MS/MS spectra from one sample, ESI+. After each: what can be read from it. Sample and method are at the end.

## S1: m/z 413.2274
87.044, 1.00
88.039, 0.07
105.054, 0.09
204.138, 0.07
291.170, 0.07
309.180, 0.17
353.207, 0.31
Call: Ion C20H33N2O7+, likely [M+H]+ of C20H32N2O7; structure open. Likely class: Carboxylic acids and derivatives. (p = 0.95). Elutes at 196 s.
Peak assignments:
353.207 = C18H29N2O5+ (loss of C2H4O2)
309.180 = C16H25N2O4+
291.170 = C16H23N2O3+
204.138 = C13H18NO+
105.054 = C4H9O3+
88.039 = C3H6NO2+
87.044 = C4H7O2+

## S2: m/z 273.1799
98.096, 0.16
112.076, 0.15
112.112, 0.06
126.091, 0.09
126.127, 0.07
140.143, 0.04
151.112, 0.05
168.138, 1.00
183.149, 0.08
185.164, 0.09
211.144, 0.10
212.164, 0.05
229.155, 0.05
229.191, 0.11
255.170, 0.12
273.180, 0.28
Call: Ion C13H25N2O4+, likely [M+H]+ of C13H24N2O4; structure open. (p = 0.98). Elutes at 224 s.
Peak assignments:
273.180 = precursor
255.170 = C13H23N2O3+ (loss of H2O)
229.191 = C12H25N2O2+ (loss of CO2)
229.155 = C11H21N2O3+ (loss of C2H4O)
212.164 = C12H22NO2+ (loss of CH3NO2)
211.144 = C11H19N2O2+ (loss of C2H6O2)
185.164 = C10H21N2O+ (loss of C3H4O3)
183.149 = C10H19N2O+ (loss of C3H6O3)
168.138 = C10H18NO+
151.112 = C10H15O+
140.143 = C9H18N+
126.127 = C8H16N+
126.091 = C7H12NO+
112.112 = C7H14N+
112.076 = C6H10NO+
98.096 = C6H12N+

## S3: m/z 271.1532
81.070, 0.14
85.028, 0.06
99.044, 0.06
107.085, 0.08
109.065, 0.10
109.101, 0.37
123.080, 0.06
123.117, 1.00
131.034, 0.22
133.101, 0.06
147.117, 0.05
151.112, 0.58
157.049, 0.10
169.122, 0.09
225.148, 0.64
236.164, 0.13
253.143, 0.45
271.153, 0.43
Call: The ion is C14H23O5+. (p = 0.99). Elutes at 197 s.
Peak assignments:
271.153 = precursor
253.143 = C14H21O4+ (loss of H2O)
225.148 = C13H21O3+ (loss of CH2O2)
169.122 = C10H17O2+
157.049 = C7H9O4+
151.112 = C10H15O+
147.117 = C11H15+
133.101 = C10H13+
131.034 = C5H7O4+
123.117 = C9H15+
123.080 = C8H11O+
109.101 = C8H13+
109.065 = C7H9O+
107.085 = C8H11+
99.044 = C5H7O2+
85.028 = C4H5O2+
81.070 = C6H9+

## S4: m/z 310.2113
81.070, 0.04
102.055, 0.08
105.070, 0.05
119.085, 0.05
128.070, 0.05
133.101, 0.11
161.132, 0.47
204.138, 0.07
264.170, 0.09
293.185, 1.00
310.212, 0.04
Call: Ion C16H28N3O3+, likely [M+H]+ of C16H27N3O3; structure open. (p = 0.87). Elutes at 187 s.
Peak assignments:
310.212 = precursor
293.185 = C16H25N2O3+ (loss of NH3)
264.170 = C14H22N3O2+ (loss of C2H6O)
204.138 = C13H18NO+
161.132 = C12H17+
133.101 = C10H13+
128.070 = C6H10NO2+
119.085 = C9H11+
105.070 = C8H9+
102.055 = C4H8NO2+
81.070 = C6H9+

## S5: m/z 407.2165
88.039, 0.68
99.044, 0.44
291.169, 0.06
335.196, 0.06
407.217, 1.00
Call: Ion C21H31N2O6+, likely [M+H]+ of C21H30N2O6; structure open. (p = 0.96). Elutes at 209 s.
Peak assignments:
407.217 = precursor
335.196 = C18H27N2O4+ (loss of C3H4O2)
291.169 = C16H23N2O3+
99.044 = C5H7O2+
88.039 = C3H6NO2+

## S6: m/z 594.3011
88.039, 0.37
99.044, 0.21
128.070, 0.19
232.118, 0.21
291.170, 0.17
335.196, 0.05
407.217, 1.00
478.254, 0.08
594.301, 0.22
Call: Ion C29H44N3O10+, likely [M+H]+ of C29H43N3O10; structure open. Likely class: Carboxylic acids and derivatives. Another ion of the same compound would help confirm this. (p = 0.91). Elutes at 193 s.
Peak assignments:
594.301 = precursor
478.254 = C24H36N3O7+
407.217 = C21H31N2O6+
335.196 = C18H27N2O4+
291.170 = C16H23N2O3+
232.118 = C10H18NO5+
128.070 = C6H10NO2+
99.044 = C5H7O2+
88.039 = C3H6NO2+

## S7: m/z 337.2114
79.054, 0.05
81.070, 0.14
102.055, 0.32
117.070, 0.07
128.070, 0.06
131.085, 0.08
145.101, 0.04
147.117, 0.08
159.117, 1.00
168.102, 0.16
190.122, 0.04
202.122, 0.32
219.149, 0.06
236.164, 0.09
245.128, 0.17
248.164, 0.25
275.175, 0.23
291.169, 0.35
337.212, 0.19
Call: The ion is C18H29N2O4+. (p = 0.94). Elutes at 191 s.
Peak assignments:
337.212 = precursor
291.169 = C16H23N2O3+ (loss of C2H6O)
275.175 = C16H23N2O2+ (loss of C2H6O2)
248.164 = C15H22NO2+ (loss of C3H7NO2)
236.164 = C14H22NO2+
219.149 = C13H19N2O+
202.122 = C13H16NO+
190.122 = C12H16NO+
168.102 = C9H14NO2+
159.117 = C12H15+
147.117 = C11H15+
145.101 = C11H13+
131.085 = C10H11+
128.070 = C6H10NO2+
117.070 = C9H9+
102.055 = C4H8NO2+
81.070 = C6H9+
79.054 = C6H7+

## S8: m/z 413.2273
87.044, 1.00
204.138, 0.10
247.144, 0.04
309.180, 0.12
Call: Ion C20H33N2O7+, likely [M+H]+ of C20H32N2O7; structure open. Likely class: Carboxylic acids and derivatives. (p = 0.95). Elutes at 212 s.
Peak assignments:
309.180 = C16H25N2O4+
247.144 = C14H19N2O2+
204.138 = C13H18NO+
87.044 = C4H7O2+

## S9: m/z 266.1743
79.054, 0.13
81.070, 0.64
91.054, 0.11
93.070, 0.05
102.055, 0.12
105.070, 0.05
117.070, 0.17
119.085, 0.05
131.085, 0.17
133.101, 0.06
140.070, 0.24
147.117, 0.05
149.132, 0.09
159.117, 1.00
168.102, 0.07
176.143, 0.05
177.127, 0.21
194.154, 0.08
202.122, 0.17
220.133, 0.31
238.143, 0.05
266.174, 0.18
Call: The ion is C15H24NO3+. (p = 1.00). Elutes at 230 s.
Peak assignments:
266.174 = precursor
238.143 = C13H20NO3+ (loss of C2H4)
220.133 = C13H18NO2+ (loss of C2H6O)
202.122 = C13H16NO+ (loss of C2H8O2)
194.154 = C12H20NO+ (loss of C3H4O2)
177.127 = C12H17O+ (loss of C3H7NO2)
176.143 = C12H18N+ (loss of C3H6O3)
168.102 = C9H14NO2+ (loss of C6H10O)
159.117 = C12H15+
149.132 = C11H17+
147.117 = C11H15+
140.070 = C7H10NO2+
133.101 = C10H13+
131.085 = C10H11+
119.085 = C9H11+
117.070 = C9H9+
105.070 = C8H9+
102.055 = C4H8NO2+
93.070 = C7H9+
91.054 = C7H7+
81.070 = C6H9+
79.054 = C6H7+

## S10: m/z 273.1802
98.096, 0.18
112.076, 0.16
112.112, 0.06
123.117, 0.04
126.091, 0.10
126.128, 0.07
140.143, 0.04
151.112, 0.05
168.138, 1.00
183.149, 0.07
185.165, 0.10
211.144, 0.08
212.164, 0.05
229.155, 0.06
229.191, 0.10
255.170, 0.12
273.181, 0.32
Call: Ion C13H25N2O4+, likely [M+H]+ of C13H24N2O4; structure open. (p = 0.98). Elutes at 193 s.
Peak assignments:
273.181 = precursor
255.170 = C13H23N2O3+ (loss of H2O)
229.191 = C12H25N2O2+ (loss of CO2)
229.155 = C11H21N2O3+ (loss of C2H4O)
212.164 = C12H22NO2+ (loss of CH3NO2)
211.144 = C11H19N2O2+ (loss of C2H6O2)
185.165 = C10H21N2O+ (loss of C3H4O3)
183.149 = C10H19N2O+ (loss of C3H6O3)
168.138 = C10H18NO+
151.112 = C10H15O+
140.143 = C9H18N+
126.128 = C8H16N+
126.091 = C7H12NO+
123.117 = C9H15+
112.112 = C7H14N+
112.076 = C6H10NO+
98.096 = C6H12N+

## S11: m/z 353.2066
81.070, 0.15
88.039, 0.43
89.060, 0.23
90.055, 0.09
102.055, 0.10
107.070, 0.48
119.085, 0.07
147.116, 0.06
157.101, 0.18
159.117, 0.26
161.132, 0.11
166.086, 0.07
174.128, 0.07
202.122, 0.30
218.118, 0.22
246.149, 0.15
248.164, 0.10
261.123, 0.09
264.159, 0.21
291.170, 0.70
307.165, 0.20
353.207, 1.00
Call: The ion is C18H29N2O5+. (p = 0.99). Elutes at 217 s.
Peak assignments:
353.207 = precursor
307.165 = C16H23N2O4+ (loss of C2H6O)
291.170 = C16H23N2O3+ (loss of C2H6O2)
264.159 = C15H22NO3+ (loss of C3H7NO2)
248.164 = C15H22NO2+
246.149 = C15H20NO2+
218.118 = C13H16NO2+
202.122 = C13H16NO+
174.128 = C12H16N+
166.086 = C9H12NO2+
161.132 = C12H17+
159.117 = C12H15+
157.101 = C12H13+
147.116 = C11H15+
119.085 = C9H11+
107.070 = C4H11O3+
102.055 = C4H8NO2+
90.055 = C3H8NO2+
88.039 = C3H6NO2+
81.070 = C6H9+

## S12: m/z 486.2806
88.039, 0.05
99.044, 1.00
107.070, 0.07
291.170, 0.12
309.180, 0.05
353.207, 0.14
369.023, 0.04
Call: Ion C23H40N3O8+, likely [M+NH4]+ of C23H36N2O8; structure open. Likely class: Carboxylic acids and derivatives. (p = 0.98). Elutes at 227 s.
Peak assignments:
353.207 = C18H29N2O5+
309.180 = C16H25N2O4+
291.170 = C16H23N2O3+
107.070 = C4H11O3+
99.044 = C5H7O2+
88.039 = C3H6NO2+

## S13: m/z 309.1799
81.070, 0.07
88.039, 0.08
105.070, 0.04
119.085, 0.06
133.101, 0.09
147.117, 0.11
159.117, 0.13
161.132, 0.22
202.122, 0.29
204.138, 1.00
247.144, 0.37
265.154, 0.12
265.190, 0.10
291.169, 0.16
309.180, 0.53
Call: The ion is C16H25N2O4+. Possibly formed in the source. (p = 0.93). Elutes at 222 s.
Peak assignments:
309.180 = precursor
291.169 = C16H23N2O3+ (loss of H2O)
265.190 = C15H25N2O2+ (loss of CO2)
265.154 = C14H21N2O3+ (loss of C2H4O)
247.144 = C14H19N2O2+ (loss of C2H6O2)
204.138 = C13H18NO+
202.122 = C13H16NO+
161.132 = C12H17+
159.117 = C12H15+
147.117 = C11H15+
133.101 = C10H13+
119.085 = C9H11+
105.070 = C8H9+
88.039 = C3H6NO2+
81.070 = C6H9+

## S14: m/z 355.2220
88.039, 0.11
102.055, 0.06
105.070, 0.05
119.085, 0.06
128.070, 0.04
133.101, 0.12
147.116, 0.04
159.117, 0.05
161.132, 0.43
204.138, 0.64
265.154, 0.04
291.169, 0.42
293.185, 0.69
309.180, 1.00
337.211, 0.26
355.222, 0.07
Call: The ion is C18H31N2O5+. (p = 0.93). Elutes at 214 s.
Peak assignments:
355.222 = precursor
337.211 = C18H29N2O4+ (loss of H2O)
309.180 = C16H25N2O4+ (loss of C2H6O)
293.185 = C16H25N2O3+ (loss of C2H6O2)
291.169 = C16H23N2O3+ (loss of C2H8O2)
265.154 = C14H21N2O3+ (loss of C4H10O2)
204.138 = C13H18NO+
161.132 = C12H17+
159.117 = C12H15+
147.116 = C11H15+
133.101 = C10H13+
128.070 = C6H10NO2+
119.085 = C9H11+
105.070 = C8H9+
102.055 = C4H8NO2+
88.039 = C3H6NO2+

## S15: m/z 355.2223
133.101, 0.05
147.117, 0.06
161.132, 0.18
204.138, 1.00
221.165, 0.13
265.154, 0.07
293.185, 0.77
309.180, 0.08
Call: Ion C18H31N2O5+, likely [M+H]+ of C18H30N2O5; structure open. (p = 0.91). Elutes at 222 s.
Peak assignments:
309.180 = C16H25N2O4+ (loss of C2H6O)
293.185 = C16H25N2O3+ (loss of C2H6O2)
265.154 = C14H21N2O3+ (loss of C4H10O2)
221.165 = C13H21N2O+
204.138 = C13H18NO+
161.132 = C12H17+
147.117 = C11H15+
133.101 = C10H13+

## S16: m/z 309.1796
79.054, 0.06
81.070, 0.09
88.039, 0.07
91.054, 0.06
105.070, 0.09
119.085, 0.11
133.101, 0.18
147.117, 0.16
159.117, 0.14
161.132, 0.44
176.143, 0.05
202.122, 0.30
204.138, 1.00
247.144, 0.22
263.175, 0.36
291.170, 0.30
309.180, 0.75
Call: Ion formula probably C16H25N2O4+. Another ion of the same compound would help confirm this. (p = 0.77). Elutes at 209 s.
Peak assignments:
309.180 = precursor
291.170 = C16H23N2O3+ (loss of H2O)
263.175 = C15H23N2O2+ (loss of CH2O2)
247.144 = C14H19N2O2+ (loss of C2H6O2)
204.138 = C13H18NO+
202.122 = C13H16NO+
176.143 = C12H18N+
161.132 = C12H17+
159.117 = C12H15+
147.117 = C11H15+
133.101 = C10H13+
119.085 = C9H11+
105.070 = C8H9+
91.054 = C7H7+
88.039 = C3H6NO2+
81.070 = C6H9+
79.054 = C6H7+

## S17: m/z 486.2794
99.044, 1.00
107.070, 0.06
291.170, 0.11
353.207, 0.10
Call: Ion C23H40N3O8+, likely [M+NH4]+ of C23H36N2O8; structure open. Likely class: Carboxylic acids and derivatives. (p = 0.98). Elutes at 227 s.
Peak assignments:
353.207 = C18H29N2O5+
291.170 = C16H23N2O3+
107.070 = C4H11O3+
99.044 = C5H7O2+

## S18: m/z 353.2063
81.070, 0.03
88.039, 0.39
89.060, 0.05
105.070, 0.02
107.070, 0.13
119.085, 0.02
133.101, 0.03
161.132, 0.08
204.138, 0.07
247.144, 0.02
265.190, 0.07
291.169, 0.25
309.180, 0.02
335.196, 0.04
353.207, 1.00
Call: The ion is C18H29N2O5+. (p = 0.99). Elutes at 223 s.
Peak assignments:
353.207 = precursor
335.196 = C18H27N2O4+ (loss of H2O)
309.180 = C16H25N2O4+ (loss of C2H4O)
291.169 = C16H23N2O3+ (loss of C2H6O2)
265.190 = C15H25N2O2+ (loss of C3H4O3)
247.144 = C14H19N2O2+
204.138 = C13H18NO+
161.132 = C12H17+
133.101 = C10H13+
119.085 = C9H11+
107.070 = C4H11O3+
105.070 = C8H9+
88.039 = C3H6NO2+
81.070 = C6H9+

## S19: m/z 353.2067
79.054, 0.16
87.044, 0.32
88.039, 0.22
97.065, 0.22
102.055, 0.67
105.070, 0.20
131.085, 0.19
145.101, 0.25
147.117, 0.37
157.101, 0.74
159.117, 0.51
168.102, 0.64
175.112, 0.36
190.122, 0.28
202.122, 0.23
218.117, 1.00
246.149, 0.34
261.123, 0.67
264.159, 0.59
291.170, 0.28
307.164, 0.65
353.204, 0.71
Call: Ion formula probably C18H29N2O5+. (p = 0.65). Elutes at 205 s.
Peak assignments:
353.204 = precursor
307.164 = C16H23N2O4+ (loss of C2H6O)
291.170 = C16H23N2O3+ (loss of C2H6O2)
264.159 = C15H22NO3+ (loss of C3H7NO2)
246.149 = C15H20NO2+
218.117 = C13H16NO2+
202.122 = C13H16NO+
190.122 = C12H16NO+
175.112 = C12H15O+
168.102 = C9H14NO2+
159.117 = C12H15+
157.101 = C12H13+
147.117 = C11H15+
145.101 = C11H13+
131.085 = C10H11+
105.070 = C8H9+
102.055 = C4H8NO2+
97.065 = C6H9O+
88.039 = C3H6NO2+
87.044 = C4H7O2+
79.054 = C6H7+

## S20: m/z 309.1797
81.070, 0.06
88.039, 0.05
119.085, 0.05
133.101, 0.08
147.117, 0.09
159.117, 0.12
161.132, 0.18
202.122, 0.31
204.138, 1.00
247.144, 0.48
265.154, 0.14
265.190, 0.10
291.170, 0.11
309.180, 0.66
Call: The ion is C16H25N2O4+. Another ion of the same compound would help confirm this. (p = 0.96). Elutes at 216 s.
Peak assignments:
309.180 = precursor
291.170 = C16H23N2O3+ (loss of H2O)
265.190 = C15H25N2O2+ (loss of CO2)
265.154 = C14H21N2O3+ (loss of C2H4O)
247.144 = C14H19N2O2+ (loss of C2H6O2)
204.138 = C13H18NO+
202.122 = C13H16NO+
161.132 = C12H17+
159.117 = C12H15+
147.117 = C11H15+
133.101 = C10H13+
119.085 = C9H11+
88.039 = C3H6NO2+
81.070 = C6H9+

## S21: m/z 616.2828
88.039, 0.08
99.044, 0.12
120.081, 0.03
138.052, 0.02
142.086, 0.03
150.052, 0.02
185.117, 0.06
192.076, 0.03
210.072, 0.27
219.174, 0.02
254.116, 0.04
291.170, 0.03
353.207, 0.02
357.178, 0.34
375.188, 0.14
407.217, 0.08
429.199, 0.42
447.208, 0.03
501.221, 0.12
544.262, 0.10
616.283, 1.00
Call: Ion C29H43N3NaO10+, likely [M+Na]+ of C29H43N3O10; structure open. Likely class: Carboxylic acids and derivatives. (p = 0.96). Elutes at 193 s.
Peak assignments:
616.283 = precursor
375.188 = C18H28N2NaO5+
357.178 = C18H26N2NaO4+
291.170 = C16H23N2O3+
254.116 = C16H16NO2+
219.174 = C15H23O+
210.072 = C5H12N3O6+
192.076 = C9H10N3O2+
185.117 = C10H17O3+
150.052 = C6H9NNaO2+
142.086 = C7H12NO2+
138.052 = C5H9NNaO2+
120.081 = C8H10N+
99.044 = C5H7O2+
88.039 = C3H6NO2+

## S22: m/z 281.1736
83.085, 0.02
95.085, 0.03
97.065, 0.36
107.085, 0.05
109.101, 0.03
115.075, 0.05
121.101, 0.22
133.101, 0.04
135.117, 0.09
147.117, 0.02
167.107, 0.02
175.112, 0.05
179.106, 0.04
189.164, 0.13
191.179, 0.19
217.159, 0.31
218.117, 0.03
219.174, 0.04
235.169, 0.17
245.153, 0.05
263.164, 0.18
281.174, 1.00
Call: Ion C16H25O4+, likely [M+H]+ of C16H24O4; structure open. (p = 0.90). Elutes at 223 s.
Peak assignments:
281.174 = precursor
263.164 = C16H23O3+ (loss of H2O)
245.153 = C16H21O2+ (loss of 2 H2O)
235.169 = C15H23O2+ (loss of CH2O2)
219.174 = C15H23O+ (loss of CH2O3)
217.159 = C15H21O+ (loss of CH2O2 + H2O)
191.179 = C14H23+ (loss of C2H2O4)
189.164 = C14H21+ (loss of C2H4O4)
179.106 = C11H15O2+
175.112 = C12H15O+
167.107 = C10H15O2+
147.117 = C11H15+
135.117 = C10H15+
133.101 = C10H13+
121.101 = C9H13+
115.075 = C6H11O2+
109.101 = C8H13+
107.085 = C8H11+
97.065 = C6H9O+
95.085 = C7H11+
83.085 = C6H11+

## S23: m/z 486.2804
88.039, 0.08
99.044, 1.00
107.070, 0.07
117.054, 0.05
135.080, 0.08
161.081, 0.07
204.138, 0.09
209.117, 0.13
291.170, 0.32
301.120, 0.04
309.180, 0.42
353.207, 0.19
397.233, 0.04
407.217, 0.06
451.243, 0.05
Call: Ion C23H40N3O8+, likely [M+NH4]+ of C23H36N2O8; structure open. Likely class: Carboxylic acids and derivatives. (p = 0.97). Elutes at 221 s.
Peak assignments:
451.243 = C23H35N2O7+ (loss of H2O + NH3)
407.217 = C21H31N2O6+ (loss of C2H9NO2)
397.233 = C20H33N2O6+ (loss of C3H7NO2)
353.207 = C18H29N2O5+
309.180 = C16H25N2O4+
291.170 = C16H23N2O3+
209.117 = C12H17O3+
204.138 = C13H18NO+
161.081 = C7H13O4+
135.080 = C9H11O+
117.054 = C5H9O3+
107.070 = C4H11O3+
99.044 = C5H7O2+
88.039 = C3H6NO2+

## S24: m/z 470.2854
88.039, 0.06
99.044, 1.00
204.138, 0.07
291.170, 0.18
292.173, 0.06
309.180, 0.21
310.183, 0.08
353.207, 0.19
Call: Ion C23H40N3O7+, likely [M+NH4]+ of C23H36N2O7; structure open. Likely class: Carboxylic acids and derivatives. (p = 0.96). Elutes at 220 s.
Peak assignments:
353.207 = C18H29N2O5+
309.180 = C16H25N2O4+
291.170 = C16H23N2O3+
204.138 = C13H18NO+
99.044 = C5H7O2+
88.039 = C3H6NO2+

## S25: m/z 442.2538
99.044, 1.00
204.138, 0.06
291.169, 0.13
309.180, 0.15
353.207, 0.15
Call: Ion C21H36N3O7+, likely [M+NH4]+ of C21H32N2O7; structure open. Likely class: Carboxylic acids and derivatives. (p = 0.97). Elutes at 219 s.
Peak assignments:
353.207 = C18H29N2O5+ (loss of C3H7NO2)
309.180 = C16H25N2O4+
291.169 = C16H23N2O3+
204.138 = C13H18NO+
99.044 = C5H7O2+

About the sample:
Organism or sample type: Homo sapiens
MS platform: Q Exactive
Preparation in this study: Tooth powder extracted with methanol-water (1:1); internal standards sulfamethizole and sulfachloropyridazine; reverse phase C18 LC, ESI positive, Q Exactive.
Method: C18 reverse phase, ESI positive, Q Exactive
Extract: methanol-water (1:1)
Clinical group: no disease reported
Material: tooth powder
Dataset: phase2 1000 teeth
Repository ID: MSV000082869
